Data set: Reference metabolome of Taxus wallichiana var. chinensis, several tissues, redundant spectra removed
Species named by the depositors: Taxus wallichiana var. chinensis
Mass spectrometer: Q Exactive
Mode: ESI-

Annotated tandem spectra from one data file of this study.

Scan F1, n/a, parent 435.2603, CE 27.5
435.260 <100> C21H39O9- precursor; 417.248 <3>; 391.082 <6>; 359.057 <12>; 273.207 <23> C15H29O4- (loss of C6H10O5); 177.019 <2> C9H5O4-; 133.030 <5> C8H5O2-; 113.025 <6> C5H5O3-; 101.025 <11> C4H5O3-; 89.024 <5> C3H5O3-; 85.029 <6> C4H5O2-; 73.029 <4> C3H5O2-; 71.014 <11> C3H3O2-; 59.014 <25> C2H3O2-
What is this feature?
Likely formula C21H40O9 ([M-H]-, ion C21H39O9-).
Chance of each structure for C21H40O9 [M-H]-: 0.13 O=C(O)CCCCCCCCCCCCC(O)COC1OC(CO)C(O)C(O)C1O (in silico); 0.03 O=C(O)CCCCCCCC(O)CCCCCCOC1OC(CO)C(O)C(O)C1O (in silico); 0.03 O=C(O)CCCCCCC(O)CCCCCCCOC1OC(CO)C(O)C(O)C1O (in silico); 0.81 other

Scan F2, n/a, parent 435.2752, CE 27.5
435.276 <16> C25H39O6- precursor; 279.233 <26> C18H31O2- (loss of C7H8O4); 155.035 <86> C7H7O4-; 152.996 <15>; 151.078 <1>; 137.024 <100> C7H5O3-; 111.045 <32> C6H7O2-; 109.030 <1>; 96.022 <4>; 93.035 <89> C6H5O-; 83.050 <11> C5H7O-; 81.035 <5> C5H5O-; 78.959 <4>
What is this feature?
Composition C25H39O6-; not identified further.

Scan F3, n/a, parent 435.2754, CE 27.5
435.276 <59> C25H39O6- precursor; 279.233 <43> C18H31O2- (loss of C7H8O4); 173.045 <5> C7H9O5-; 155.035 <58> C7H7O4-; 137.024 <67> C7H5O3-; 111.045 <46> C6H7O2-; 96.021 <2>; 93.035 <100> C6H5O-; 85.030 <1>; 83.050 <20> C5H7O-; 81.035 <5> C5H5O-; 73.029 <9> C3H5O2-; 69.035 <2>; 65.040 <2>
Identity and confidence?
Composition C25H39O6-; not identified further.

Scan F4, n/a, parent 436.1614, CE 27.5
274.108 <17> C15H16NO4- (loss of C6H10O5); 185.082 <22> C9H13O4-; 167.071 <30> C9H11O3-; 157.087 <91> C8H13O3-; 143.071 <100> C7H11O3-; 139.077 <18> C8H11O2-; 130.030 <16>; 129.092 <13> C7H13O2-; 121.030 <13> C7H5O2-; 101.024 <13> C4H5O3-; 99.082 <42> C6H11O-; 71.014 <10> C3H3O2-; 61.988 <16>; 59.014 <11> C2H3O2-
What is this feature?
Ion formula probably C21H26NO9-.

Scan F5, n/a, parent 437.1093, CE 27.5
437.110 <83> C20H21O11- precursor; 347.077 <100> C17H15O8- (loss of C3H6O3); 317.065 <16>; 289.072 <51> C15H13O6- (loss of C5H8O5); 247.061 <15> C13H11O5- (loss of C7H10O6); 245.081 <25> C14H13O4- (loss of C6H8O7); 205.050 <17> C11H9O4-; 167.071 <17> C9H11O3-; 167.035 <56> C8H7O4-; 165.019 <16> C8H5O4-; 149.024 <14> C8H5O3-; 125.024 <20> C6H5O3-; 123.045 <16> C7H7O2-; 109.030 <21> C6H5O2-
Identity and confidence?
Likely formula C20H22O11 ([M-H]-, ion C20H21O11-).

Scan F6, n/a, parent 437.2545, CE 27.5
437.255 <34> C24H37O7- precursor; 419.247 <1>; 311.222 <2>; 167.035 <12> C8H7O4-; 149.024 <1>; 125.024 <100> C6H5O3-; 123.045 <4>; 83.014 <4> C4H3O2-; 57.035 <5> C3H5O-
What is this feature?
Likely formula C24H38O7 ([M-H]-, ion C24H37O7-).

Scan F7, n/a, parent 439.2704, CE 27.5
421.099 <19>; 331.230 <5>; 324.909 <5>; 319.228 <22> C20H31O3- (loss of C4H8O4); 301.218 <6> C20H29O2- (loss of C4H10O5); 291.233 <33> C19H31O2- (loss of C5H8O5); 277.217 <100> C18H29O2- (loss of C6H10O5); 273.222 <9> C19H29O- (loss of C5H10O6); 270.310 <5>; 113.025 <11> C5H5O3-; 101.024 <9> C4H5O3-; 73.030 <7> C3H5O2-; 71.014 <12> C3H3O2-; 59.014 <10> C2H3O2-
Annotation?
Composition C24H39O7-; not identified further.

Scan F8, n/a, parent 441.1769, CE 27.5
441.177 <100> C21H29O10- precursor; 381.192 <8>; 363.182 <65> C20H27O6- (loss of CH2O4); 331.141 <6> C15H23O8- (loss of C6H6O2); 330.133 <7> C15H22O8-•; 133.066 <8> C9H9O-; 119.035 <9> C4H7O4-; 113.024 <19> C5H5O3-; 109.030 <6> C6H5O2-; 101.024 <25> C4H5O3-; 89.024 <42> C3H5O3-; 85.029 <9> C4H5O2-; 71.014 <39> C3H3O2-; 59.014 <71> C2H3O2-
What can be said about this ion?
Likely formula C21H30O10 ([M-H]-, ion C21H29O10-).
Chance of each structure for C21H30O10 [M-H]-: 0.44 CC(C=CC1(O)C(C)=CC(=O)CC1(C)COC1OC(CO)C(O)C(O)C1O)=CC(=O)O; 0.11 CC(C=CC1(O)C(COC2OC(CO)C(O)C(O)C2O)=CC(=O)CC1(C)C)=CC(=O)O; 0.45 other

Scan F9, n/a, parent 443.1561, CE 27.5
443.156 <43> C20H27O11- precursor; 281.103 <42> C14H17O6- (loss of C6H10O5); 263.093 <3>; 181.087 <100> C10H13O3-; 117.019 <45> C4H5O4-; 99.009 <39> C4H3O3-; 73.029 <7> C3H5O2-; 55.019 <1>
What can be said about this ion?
Likely formula C20H28O11 ([M-H]-, ion C20H27O11-).

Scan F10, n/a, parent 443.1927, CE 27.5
443.195 <21> C21H31O10- precursor; 293.088 <85> C11H17O9- (loss of C10H14O); 233.066 <32> C9H13O7-; 149.097 <88> C10H13O-; 149.045 <12> C5H9O5-; 125.025 <44> C6H5O3-; 115.040 <12> C5H7O3-; 101.024 <17> C4H5O3-; 99.009 <13> C4H3O3-; 97.029 <15> C5H5O2-; 89.024 <100> C3H5O3-; 73.030 <11> C3H5O2-; 71.014 <74> C3H3O2-; 59.014 <82> C2H3O2-
Annotation?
Composition C21H31O10-; not identified further.

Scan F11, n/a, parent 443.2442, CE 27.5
443.244 <23> C26H35O6- precursor; 317.212 <1>; 249.186 <30> C16H25O2- (loss of C10H10O4); 167.034 <3>; 149.025 <1>; 125.024 <100> C6H5O3-; 83.014 <5> C4H3O2-; 57.035 <4> C3H5O-
Best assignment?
Likely formula C26H36O6 ([M-H]-, ion C26H35O6-).

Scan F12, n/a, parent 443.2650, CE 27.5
443.262 <4> C23H39O8- precursor; 383.244 <5> C21H35O6- (loss of C2H4O2); 323.154 <6>; 321.139 <2>; 309.207 <31> C18H29O4- (loss of C5H10O4); 291.197 <10> C18H27O3- (loss of C5H12O5); 287.223 <5> C16H31O4- (loss of C7H8O4); 195.139 <4>; 155.035 <2>; 137.025 <4> C7H5O3-; 111.045 <1>; 93.035 <1>; 91.040 <9> C3H7O3-; 59.014 <100> C2H3O2-
Annotation?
Composition C23H39O8-; not identified further.
